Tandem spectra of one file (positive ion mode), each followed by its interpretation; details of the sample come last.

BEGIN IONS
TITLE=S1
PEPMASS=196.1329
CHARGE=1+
122.0961 3
150.0909 11 C9H12NO+ loss of C2H6O
150.1273 4 C10H16N+ loss of CH2O2
178.1222 100 C11H16NO+ loss of H2O
196.1327 74 C11H18NO2+ precursor
END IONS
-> The ion is C11H18NO2+. (p = 1.00). RT 5.9 min.

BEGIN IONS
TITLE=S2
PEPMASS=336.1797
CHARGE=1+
95.0853 6 C7H11+
107.0852 11 C8H11+
135.1165 12 C10H15+
163.1114 10 C11H15O+
190.0858 19 C11H12NO2+
255.1372 7 C17H19O2+ loss of CH7NO3
272.1649 6 C17H22NO2+ loss of CH2O2 + H2O
273.1474 8 C17H21O3+ loss of CH5NO2
283.1319 7 C18H19O3+ loss of 2 H2O + NH3
283.1686 5
300.1591 15 C18H22NO3+ loss of 2 H2O
301.1425 18 C18H21O4+ loss of H2O + NH3
301.1781 5
318.1371 6
318.1695 100 C18H24NO4+ loss of H2O
319.1164 5
319.1532 22 C18H23O5+ loss of NH3
336.1798 93 C18H26NO5+ precursor
END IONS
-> The ion is C18H26NO5+. (p = 1.00). RT 5.9 min.

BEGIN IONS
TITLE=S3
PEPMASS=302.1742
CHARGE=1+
107.0489 7 C7H7O+
135.0802 100 C9H11O+
249.1120 3
249.1475 4 C15H21O3+ loss of C3H3N
267.1367 9 C18H19O2+ loss of H2O + NH3
285.1327 3
302.1744 91 C18H24NO3+ precursor
END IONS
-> The ion is C18H24NO3+. (p = 1.00). RT 5.9 min.

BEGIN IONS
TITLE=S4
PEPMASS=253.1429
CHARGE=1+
93.0696 13 C7H9+
95.0853 13 C7H11+
97.0646 25 C6H9O+
107.0853 19 C8H11+
111.0802 11 C7H11O+
123.0801 16 C8H11O+
125.0959 9 C8H13O+
133.1008 12
147.1165 11 C11H15+
151.0752 16 C9H11O2+
151.1114 14 C10H15O+
175.1113 12 C12H15O+ loss of C2H6O3
189.1269 25 C13H17O+ loss of CH2O2 + H2O
193.1218 33 C12H17O2+ loss of C2H4O2
207.1375 84 C13H19O2+ loss of CH2O2
217.1220 50 C14H17O2+ loss of 2 H2O
235.1323 100 C14H19O3+ loss of H2O
253.1424 79 C14H21O4+ precursor
END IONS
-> Likely formula C14H20O4 ([M+H]+, ion C14H21O4+). (p = 0.98). RT 6.0 min.

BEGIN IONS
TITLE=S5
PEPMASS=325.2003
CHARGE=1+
95.0854 15 C7H11+
99.0439 100 C5H7O2+
109.0646 15 C7H9O+
109.1010 17 C8H13+
111.0801 17 C7H11O+
113.0958 15 C7H13O+
121.0646 20 C8H9O+
121.1010 16
133.1009 27
137.0958 43 C9H13O+
155.0703 16 C8H11O3+
155.1063 23 C9H15O2+
161.0958 24 C11H13O+
173.1324 16 C13H17+
179.1063 26 C11H15O2+
289.1789 20 C18H25O3+ loss of 2 H2O
307.1892 42 C18H27O4+ loss of H2O
325.1968 20 C18H29O5+ precursor
END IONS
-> The ion is C18H29O5+. (p = 0.97). RT 6.0 min.

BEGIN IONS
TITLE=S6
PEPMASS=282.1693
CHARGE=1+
143.0853 5 C11H11+
145.1008 3
157.1008 5 C12H13+
159.1166 5 C12H15+
168.0928 4
173.1320 6 C13H17+
183.1164 44 C14H15+ loss of CH9NO4
187.1112 5 C13H15O+ loss of C2H9NO3
201.1268 26 C14H17O+ loss of CH7NO3
211.1113 10 C15H15O+ loss of H9NO3
219.1374 5 C14H19O2+ loss of CH5NO2
229.1218 100 C15H17O2+ loss of 2 H2O + NH3
247.1322 45 C15H19O3+ loss of H2O + NH3
265.1426 93 C15H21O4+ loss of NH3
282.1689 13 C15H24NO4+ precursor
END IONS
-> Likely formula C15H20O4 ([M+NH4]+, ion C15H24NO4+). (p = 0.99). RT 6.0 min.

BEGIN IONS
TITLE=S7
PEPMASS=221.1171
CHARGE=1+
105.0696 17 C8H9+
119.0853 21 C9H11+
121.0646 12 C8H9O+
133.1010 23
137.0596 13 C8H9O2+ loss of C5H8O
137.0958 25 C9H13O+ loss of C4H4O2
147.1165 23 C11H15+ loss of C2H2O3
149.0594 25 C9H9O2+ loss of C4H8O
157.1010 13 C12H13+ loss of CH2O2 + H2O
159.1165 14 C12H15+ loss of CH2O3
161.0595 14 C10H9O2+ loss of C3H8O
161.0958 33 C11H13O+ loss of C2H4O2
163.0751 20 C10H11O2+ loss of C3H6O
175.1113 48 C12H15O+ loss of CH2O2
179.1063 34 C11H15O2+ loss of C2H2O
193.1219 39 C12H17O2+ loss of CO
203.1037 28
221.1163 100 C13H17O3+ precursor
END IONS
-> The ion is C13H17O3+. (p = 1.00). RT 6.1 min.

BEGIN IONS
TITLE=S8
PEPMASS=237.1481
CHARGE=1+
107.0853 7 C8H11+
109.0646 7 C7H9O+
119.0854 6 C9H11+
121.0646 6 C8H9O+
121.1008 7
131.0851 7 C10H11+
133.1010 7
135.0801 9 C9H11O+
145.1010 7
159.1166 27 C12H15+ loss of C2H6O3
163.0751 10 C10H11O2+ loss of C4H10O
173.1324 7 C13H17+ loss of CH2O2 + H2O
177.1271 15 C12H17O+ loss of C2H4O2
181.0855 14
191.1063 9 C12H15O2+ loss of C2H6O
191.1426 7 C13H19O+ loss of CH2O2
219.1375 18 C14H19O2+ loss of H2O
237.1480 100 C14H21O3+ precursor
END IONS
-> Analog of parthenolide (C=C1C(=O)OC2C1CCC(C)=CCCC1(C)OC21); mass difference -12.0000, -C. That gives C14H20O3 ([M+H]+). The scaffold is a hypothesis. RT 6.1 min.

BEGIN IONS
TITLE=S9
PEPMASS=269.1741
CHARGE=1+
93.0697 7 C7H9+
97.0645 10 C6H9O+
107.0853 10 C8H11+
111.0439 7 C6H7O2+
121.1009 7
135.1165 9 C10H15+
153.0907 13 C9H13O2+
191.1067 7 C12H15O2+ loss of C3H10O2
193.1218 28 C12H17O2+ loss of C3H8O2
205.1221 9 C13H17O2+ loss of C2H8O2
205.1583 7 C14H21O+ loss of CH2O2 + H2O
209.1166 11 C12H17O3+ loss of C3H8O
211.1324 100 C12H19O3+ loss of C3H6O
233.1177 8
233.1533 21 C15H21O2+ loss of 2 H2O
251.1256 8
251.1636 74 C15H23O3+ loss of H2O
269.1741 41 C15H25O4+ precursor
END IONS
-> The ion is C15H25O4+. (p = 1.00). RT 6.2 min.

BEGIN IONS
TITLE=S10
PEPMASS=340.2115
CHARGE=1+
79.0542 19 C6H7+
81.0699 20 C6H9+
91.0540 25 C7H7+
93.0697 21 C7H9+
105.0695 21 C8H9+
117.0695 22 C9H9+
119.0853 27 C9H11+
131.0851 27 C10H11+
145.1008 23
259.1322 21 C16H19O3+ loss of C2H11NO2
277.1423 27 C16H21O4+ loss of C2H9NO
286.1789 21 C18H24NO2+ loss of 3 H2O
287.1632 24 C18H23O3+ loss of 2 H2O + NH3
304.1895 51 C18H26NO3+ loss of 2 H2O
305.1370 44
305.1736 33 C18H25O4+ loss of H2O + NH3
322.2006 100 C18H28NO4+ loss of H2O
323.1477 47
END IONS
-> The ion is C18H30NO5+. (p = 0.99). RT 6.2 min.

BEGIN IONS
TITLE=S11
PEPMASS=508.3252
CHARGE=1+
80.0543 4
87.0439 6 C4H7O2+
89.0595 27
93.0697 6 C7H9+
95.0851 3 C7H11+
102.0673 3
107.0853 3 C8H11+
109.0647 3 C7H9O+
110.0962 62 C7H12N+
124.0804 3
133.0857 18
155.0987 3
177.1115 7
416.3141 4 C26H42NO3+ loss of C2H4O4
434.3249 11 C26H44NO4+ loss of C2H2O3
472.3048 14 C28H42NO5+ loss of 2 H2O
490.3152 54 C28H44NO6+ loss of H2O
508.3264 100 C28H46NO7+ precursor
END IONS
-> The ion is C28H46NO7+. (p = 0.99). RT 6.2 min.

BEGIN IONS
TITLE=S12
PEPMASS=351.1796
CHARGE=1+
81.0698 23 C6H9+
93.0696 21 C7H9+
95.0852 22 C7H11+
107.0852 23 C8H11+
109.0645 32 C7H9O+
119.0853 21 C9H11+
133.1007 21
145.1008 26
159.1165 26 C12H15+
171.1161 25 C13H15+
269.1529 28 C18H21O2+ loss of CH6O4
273.1474 23 C17H21O3+ loss of C2H6O3
287.1631 51 C18H23O3+ loss of CH2O2 + H2O
305.1740 28 C18H25O4+ loss of CH2O2
315.1579 39 C19H23O4+ loss of 2 H2O
333.1306 21
333.1693 62 C19H25O5+ loss of H2O
351.1785 100 C19H27O6+ precursor
END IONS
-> The ion is C19H27O6+. (p = 1.00). RT 6.2 min.

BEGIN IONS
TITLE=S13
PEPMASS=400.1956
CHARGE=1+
95.0489 28 C6H7O+
109.0646 37 C7H9O+
165.0906 44 C10H13O2+
183.1013 56 C10H15O3+
273.1476 31 C17H21O3+
301.1422 40 C18H21O4+ loss of CH9NO4
301.1787 28
319.1532 72 C18H23O5+ loss of CH7NO3
319.1897 22
329.1371 24 C19H21O5+ loss of H9NO3
329.1741 28
337.1631 45 C18H25O6+ loss of CH5NO2
347.1478 62 C19H23O6+ loss of 2 H2O + NH3
347.1853 43
359.1460 30
365.1581 100 C19H25O7+ loss of H2O + NH3
365.1965 39
383.1678 40 C19H27O8+ loss of NH3
END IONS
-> Likely formula C19H26O8 ([M+NH4]+, ion C19H30NO8+). (p = 0.97). RT 6.2 min.

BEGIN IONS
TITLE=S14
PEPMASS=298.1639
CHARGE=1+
121.0645 4
135.0802 6 C9H11O+
151.0751 12 C9H11O2+
179.0696 4
189.1269 4 C13H17O+
193.1220 3
217.1220 30 C14H17O2+ loss of CH7NO3
235.1323 17 C14H19O3+ loss of CH5NO2
263.1271 32 C15H19O4+ loss of H2O + NH3
281.1375 100 C15H21O5+ loss of NH3
END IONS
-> Likely formula C15H20O5 ([M+NH4]+, ion C15H24NO5+). (p = 1.00). RT 6.3 min.

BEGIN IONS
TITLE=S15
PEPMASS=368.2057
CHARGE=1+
190.1583 40 C13H20N+
245.1528 16 C16H21O2+
259.1336 14
269.1530 25 C18H21O2+ loss of CH9NO4
273.1474 13 C17H21O3+ loss of C2H9NO3
287.1267 20 C17H19O4+ loss of C2H11NO2
287.1630 41 C18H23O3+ loss of CH7NO3
291.1577 21 C17H23O4+ loss of C2H7NO2
297.1477 16 C19H21O3+ loss of H9NO3
305.1369 24 C17H21O5+ loss of C2H9NO
305.1733 33 C18H25O4+ loss of CH5NO2
315.1214 19
315.1575 45 C19H23O4+ loss of 2 H2O + NH3
333.1317 31
333.1686 100 C19H25O5+ loss of H2O + NH3
351.1419 46
351.1795 67 C19H27O6+ loss of NH3
368.2107 21
END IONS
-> The ion is C19H30NO6+. (p = 1.00). RT 6.3 min.

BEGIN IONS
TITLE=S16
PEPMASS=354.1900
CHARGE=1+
171.1163 12 C13H15+
217.1225 12 C14H17O2+
231.1376 17 C15H19O2+
245.1169 13 C15H17O3+
245.1533 23 C16H21O2+
255.1373 19 C17H19O2+ loss of CH9NO4
259.1328 14 C16H19O3+ loss of C2H9NO3
263.1272 21 C15H19O4+ loss of C3H9NO2
273.1478 47 C17H21O3+ loss of CH7NO3
277.1425 16 C16H21O4+ loss of C2H7NO2
291.1584 46 C17H23O4+ loss of CH5NO2
301.1425 38 C18H21O4+ loss of 2 H2O + NH3
301.1786 24
319.1532 100 C18H23O5+ loss of H2O + NH3
319.1898 23
337.1272 12
337.1636 80 C18H25O6+ loss of NH3
354.1931 18 C18H28NO6+ precursor
END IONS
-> Likely formula C18H24O6 ([M+NH4]+, ion C18H28NO6+). (p = 0.97). RT 6.3 min.

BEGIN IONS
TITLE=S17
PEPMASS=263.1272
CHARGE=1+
105.0699 20 C8H9+
107.0853 18 C8H11+
119.0853 21 C9H11+
135.0801 19 C9H11O+
143.0847 20 C11H11+
145.1009 19
151.0757 22 C9H11O2+
157.1012 21 C12H13+
161.0959 24 C11H13O+
171.1164 24 C13H15+ loss of C2H4O4
175.1116 24 C12H15O+ loss of C3H4O3
189.1268 24 C13H17O+ loss of C2H2O3
199.1115 26 C14H15O+ loss of CH2O2 + H2O
203.1061 28 C13H15O2+ loss of C2H4O2
217.1218 69 C14H17O2+ loss of CH2O2
245.1154 43
245.1529 33
263.1270 100 C15H19O4+ precursor
END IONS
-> The ion is C15H19O4+. (p = 1.00). RT 6.3 min.

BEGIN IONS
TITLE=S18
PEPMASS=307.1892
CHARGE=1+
107.0853 47 C8H11+
109.0646 36 C7H9O+
119.0852 44 C9H11+
133.1009 42
135.0802 55 C9H11O+
145.1007 37
155.1062 41 C9H15O2+
159.1168 43 C12H15+
173.0957 44 C12H13O+
187.1114 38 C13H15O+
201.1269 41 C14H17O+
213.1268 42 C15H17O+ loss of C3H10O3
243.1369 52 C16H19O2+ loss of C2H8O2
261.1481 86 C16H21O3+ loss of C2H6O
271.1684 55 C18H23O2+ loss of 2 H2O
289.1424 86
289.1788 100 C18H25O3+ loss of H2O
307.1889 88 C18H27O4+ precursor
END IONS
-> The ion is C18H27O4+. (p = 1.00). RT 6.3 min.

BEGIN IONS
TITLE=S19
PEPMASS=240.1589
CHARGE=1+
83.0491 12 C5H7O+
93.0697 9 C7H9+
95.0853 9 C7H11+
109.0646 4
111.0802 17 C7H11O+
113.0595 9 C6H9O2+
121.0645 8 C8H9O+
123.0801 14 C8H11O+
125.0959 5 C8H13O+
139.0751 25 C8H11O2+
149.0594 20
159.1166 5 C12H15+ loss of CH7NO3
163.1114 4 C11H15O+ loss of C2H7NO2
167.0700 10 C9H11O3+ loss of C4H11N
177.1271 16 C12H17O+ loss of CH5NO2
205.1219 43 C13H17O2+ loss of H2O + NH3
223.1325 100 C13H19O3+ loss of NH3
240.1584 29 C13H22NO3+ precursor
END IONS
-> The ion is C13H22NO3+. (p = 1.00). RT 6.3 min.

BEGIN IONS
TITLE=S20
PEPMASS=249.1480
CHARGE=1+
95.0489 12 C6H7O+
109.1009 11 C8H13+
119.0855 10 C9H11+
123.0437 26 C7H7O2+
125.0593 13 C7H9O2+
141.0543 19 C7H9O3+
145.1007 13
161.0959 11 C11H13O+ loss of C4H8O2
165.0906 22 C10H13O2+ loss of C5H8O
175.1111 11 C12H15O+ loss of C3H6O2
185.1317 10 C14H17+ loss of CH2O2 + H2O
189.1267 14 C13H17O+ loss of C2H4O2
191.1061 10 C12H15O2+ loss of C3H6O
203.1065 11 C13H15O2+ loss of C2H6O
203.1423 15 C14H19O+ loss of CH2O2
231.0992 11
231.1369 39 C15H19O2+ loss of H2O
249.1473 100 C15H21O3+ precursor
END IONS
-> Likely formula C15H20O3 ([M+H]+, ion C15H21O3+). (p = 0.84). RT 6.4 min.

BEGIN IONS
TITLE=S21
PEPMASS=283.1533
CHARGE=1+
97.0645 43 C6H9O+
99.0801 16 C6H11O+
107.0853 14 C8H11+
121.0644 16 C8H9O+
155.1063 14 C9H15O2+
159.1165 12 C12H15+
167.0698 20 C9H11O3+
179.1062 17 C11H15O2+
181.0859 13 C10H13O3+
205.1218 17 C13H17O2+ loss of C2H6O3
207.1010 38 C12H15O3+ loss of C3H8O2
219.1373 31 C14H19O2+ loss of CH2O2 + H2O
223.1320 14 C13H19O3+ loss of C2H4O2
225.1116 100 C12H17O4+ loss of C3H6O
237.1471 17 C14H21O3+ loss of CH2O2
247.1317 27 C15H19O3+ loss of 2 H2O
265.1424 79 C15H21O4+ loss of H2O
283.1501 23 C15H23O5+ precursor
END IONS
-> Likely formula C15H22O5 ([M+H]+, ion C15H23O5+). (p = 0.95). RT 6.4 min.

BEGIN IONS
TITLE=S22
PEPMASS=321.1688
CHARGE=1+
107.0853 23 C8H11+
119.0853 18 C9H11+
121.1007 17
133.1008 18
135.0802 16 C9H11O+
145.1010 16
149.0962 15 C10H13O+
171.1166 16 C13H15+
175.1116 15 C12H15O+
215.1425 18 C15H19O+
243.1372 19 C16H19O2+ loss of C2H6O3
257.1528 28 C17H21O2+ loss of CH2O2 + H2O
261.1472 37 C16H21O3+ loss of C2H4O2
275.1635 18 C17H23O3+ loss of CH2O2
285.1478 25 C18H21O3+ loss of 2 H2O
303.1218 16
303.1582 63 C18H23O4+ loss of H2O
321.1678 100 C18H25O5+ precursor
END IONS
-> The ion is C18H25O5+. (p = 1.00). RT 6.4 min.

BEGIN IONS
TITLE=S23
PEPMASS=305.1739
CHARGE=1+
109.0647 24 C7H9O+
145.1009 21
157.1007 20 C12H13+
159.1171 20 C12H15+
171.1165 19 C13H15+
177.0893 20
187.1108 20 C13H15O+
199.1115 35 C14H15O+
215.1061 22 C14H15O2+ loss of C4H10O2
227.1429 18 C16H19O+ loss of C2H6O3
241.1579 21 C17H21O+ loss of CH2O2 + H2O
243.1373 68 C16H19O2+ loss of C2H6O2
245.1522 22 C16H21O2+ loss of C2H4O2
259.1686 29 C17H23O2+ loss of CH2O2
269.1526 21 C18H21O2+ loss of 2 H2O
287.1281 21
287.1631 66 C18H23O3+ loss of H2O
305.1734 100 C18H25O4+ precursor
END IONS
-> The ion is C18H25O4+. (p = 1.00). RT 6.4 min.

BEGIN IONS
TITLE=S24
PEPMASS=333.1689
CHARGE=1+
93.0698 13 C7H9+
95.0488 12 C6H7O+
105.0695 14 C8H9+
107.0855 15 C8H11+
119.0852 14 C9H11+
121.1010 13
131.0852 12 C10H11+
135.0801 14 C9H11O+
145.1011 15
147.1164 12 C11H15+
157.1004 15 C12H13+
159.1167 16 C12H15+
269.1529 28 C18H21O2+ loss of CH2O2 + H2O
287.1634 27 C18H23O3+ loss of CH2O2
297.1481 17 C19H21O3+ loss of 2 H2O
315.1582 41 C19H23O4+ loss of H2O
315.1953 20
333.1681 100 C19H25O5+ precursor
END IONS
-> The ion is C19H25O5+. (p = 1.00). RT 6.4 min.

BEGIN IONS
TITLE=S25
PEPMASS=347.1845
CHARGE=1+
107.0852 9 C8H11+
109.0645 8 C7H9O+
119.0852 9 C9H11+
133.1008 8
135.0802 8 C9H11O+
145.1004 9
157.1008 11 C12H13+
159.0804 8 C11H11O+
269.1531 9 C18H21O2+ loss of C2H6O3
283.1312 8 C18H19O3+ loss of C2H8O2
283.1685 14 C19H23O2+ loss of CH2O2 + H2O
287.1631 8 C18H23O3+ loss of C2H4O2
301.1419 8 C18H21O4+ loss of C2H6O
301.1790 12 C19H25O3+ loss of CH2O2
311.1629 15 C20H23O3+ loss of 2 H2O
329.1366 14
329.1738 33 C20H25O4+ loss of H2O
347.1836 100 C20H27O5+ precursor
END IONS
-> The ion is C20H27O5+. (p = 1.00). RT 6.4 min.

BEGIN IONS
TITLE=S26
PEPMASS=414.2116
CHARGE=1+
95.0853 31 C7H11+
97.0646 26 C6H9O+
107.0853 25 C8H11+
109.0647 25 C7H9O+
121.1010 25
125.0593 29 C7H9O2+
165.0905 34 C10H13O2+
183.1012 32 C10H15O3+
287.1631 26 C18H23O3+
315.1579 43 C19H23O4+ loss of CH9NO4
333.1686 70 C19H25O5+ loss of CH7NO3
343.1527 33 C20H23O5+ loss of H9NO3
351.1797 36 C19H27O6+ loss of CH5NO2
361.1634 77 C20H25O6+ loss of 2 H2O + NH3
361.2010 24
373.1597 25
379.1741 100 C20H27O7+ loss of H2O + NH3
397.1857 46 C20H29O8+ loss of NH3
END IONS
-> Likely formula C20H28O8 ([M+NH4]+, ion C20H32NO8+). (p = 0.95). RT 6.4 min.

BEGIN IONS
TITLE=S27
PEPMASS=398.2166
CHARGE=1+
103.0748 15 C5H11O2+
131.0700 100 C6H11O3+
253.1581 13 C18H21O+
271.1685 16 C18H23O2+
287.1268 17 C17H19O4+
299.1630 26 C19H23O3+ loss of CH9NO4
303.1577 14 C18H23O4+ loss of C2H9NO3
317.1376 14 C18H21O5+ loss of C2H11NO2
317.1740 49 C19H25O4+ loss of CH7NO3
321.1685 26 C18H25O5+ loss of C2H7NO2
327.1584 19 C20H23O4+ loss of H9NO3
335.1474 16 C18H23O6+ loss of C2H9NO
345.1322 11
345.1690 67 C20H25O5+ loss of 2 H2O + NH3
363.1416 23
363.1797 79 C20H27O6+ loss of H2O + NH3
381.1467 14
381.1938 26
END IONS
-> Likely formula C20H28O7 ([M+NH4]+, ion C20H32NO7+). (p = 0.96). RT 6.5 min.

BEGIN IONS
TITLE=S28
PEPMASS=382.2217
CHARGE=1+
115.0751 37 C6H11O2+
121.1009 11
159.1167 12 C12H15+
283.1324 13 C18H19O3+ loss of C2H13NO3
283.1685 13 C19H23O2+ loss of CH9NO4
287.1634 14 C18H23O3+ loss of C2H9NO3
301.1425 24 C18H21O4+ loss of C2H11NO2
301.1786 22 C19H25O3+ loss of CH7NO3
311.1628 12 C20H23O3+ loss of H9NO3
319.1532 27 C18H23O5+ loss of C2H9NO
319.1899 13 C19H27O4+ loss of CH5NO2
329.1372 20
329.1741 32 C20H25O4+ loss of 2 H2O + NH3
347.1476 44
347.1850 100 C20H27O5+ loss of H2O + NH3
365.1583 45
365.1965 21 C20H29O6+ loss of NH3
382.2257 15 C20H32NO6+ precursor
END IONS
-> Likely formula C20H28O6 ([M+NH4]+, ion C20H32NO6+). (p = 0.98). RT 6.5 min.

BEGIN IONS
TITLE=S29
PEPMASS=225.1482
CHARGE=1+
93.0696 4
95.0853 5 C7H11+
105.0696 4 C8H9+
107.0853 8 C8H11+
109.0646 5 C7H9O+
109.1010 6 C8H13+
119.0853 6 C9H11+
121.1009 100
123.0802 6 C8H11O+
147.1166 5 C11H15+ loss of C2H6O3
149.0959 10 C10H13O+ loss of C3H8O2
161.1322 15 C12H17+ loss of CH2O2 + H2O
165.0910 5 C10H13O2+ loss of C3H8O
179.1427 9 C12H19O+ loss of CH2O2
189.1270 5 C13H17O+ loss of 2 H2O
207.1008 4
207.1375 45 C13H19O2+ loss of H2O
225.1477 22 C13H21O3+ precursor
END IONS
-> Likely formula C13H20O3 ([M+H]+, ion C13H21O3+). (p = 0.93). RT 6.5 min.
